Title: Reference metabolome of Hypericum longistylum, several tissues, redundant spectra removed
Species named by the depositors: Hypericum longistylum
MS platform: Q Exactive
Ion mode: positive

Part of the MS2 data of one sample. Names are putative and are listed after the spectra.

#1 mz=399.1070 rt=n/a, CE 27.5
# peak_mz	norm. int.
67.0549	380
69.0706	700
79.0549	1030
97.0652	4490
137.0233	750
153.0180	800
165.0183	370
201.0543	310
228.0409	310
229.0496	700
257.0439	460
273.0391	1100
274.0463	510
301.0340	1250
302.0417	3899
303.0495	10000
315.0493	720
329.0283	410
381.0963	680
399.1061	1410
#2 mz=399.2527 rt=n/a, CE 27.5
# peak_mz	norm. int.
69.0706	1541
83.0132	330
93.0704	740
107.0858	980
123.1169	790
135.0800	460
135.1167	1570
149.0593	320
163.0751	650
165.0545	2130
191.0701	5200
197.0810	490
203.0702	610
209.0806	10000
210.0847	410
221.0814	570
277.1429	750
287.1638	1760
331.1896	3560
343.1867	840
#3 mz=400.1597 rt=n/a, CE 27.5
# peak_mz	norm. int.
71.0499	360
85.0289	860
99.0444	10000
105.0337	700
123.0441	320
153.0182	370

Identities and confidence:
1 (399.1070): Likely formula C21H18O8 ([M+H]+, ion C21H19O8+). Class: Flavonoids. (p = 0.96).
Assigned peaks: 69.0706 C5H9+; 79.0549 C6H7+; 97.0652 C6H9O+; 137.0233 C7H5O3+; 153.0180 C7H5O4+; 229.0496 C13H9O4+; 257.0439 C14H9O5+; 273.0391 C14H9O6+; 301.0340 C15H9O7+ loss of C6H10O; 302.0417 C15H10O7+•; 303.0495 C15H11O7+ loss of C6H8O; 315.0493 C16H11O7+ loss of C5H8O; 329.0283 C16H9O8+ loss of C5H10; 381.0963 C21H17O7+ loss of H2O; 399.1061 C21H19O8+ precursor
2 (399.2527): Best ion formula, uncertain: C25H35O4+. (p = 0.82).
Assigned peaks: 69.0706 C5H9+; 93.0704 C7H9+; 107.0858 C8H11+; 123.1169 C9H15+; 135.0800 C9H11O+; 135.1167 C10H15+; 163.0751 C10H11O2+; 165.0545 C9H9O3+; 191.0701 C11H11O3+; 197.0810 C10H13O4+; 203.0702 C12H11O3+; 209.0806 C11H13O4+; 221.0814 C12H13O4+; 277.1429 C16H21O4+; 287.1638 C18H23O3+; 331.1896 C20H27O4+ loss of C5H8
3 (400.1597): Likely formula C18H22O9 ([M+NH4]+, ion C18H26NO9+). Class: Organooxygen compounds. (p = 0.99).
Assigned peaks: 85.0289 C4H5O2+; 99.0444 C5H7O2+; 105.0337 C7H5O+
Candidates for C18H22O9 [M+NH4]+, with the chance of each: CC(=CCOC(=O)c1ccccc1)C(=O)OC1OC(CO)C(O)C(O)C1O (in silico) (12%); not listed (88%)
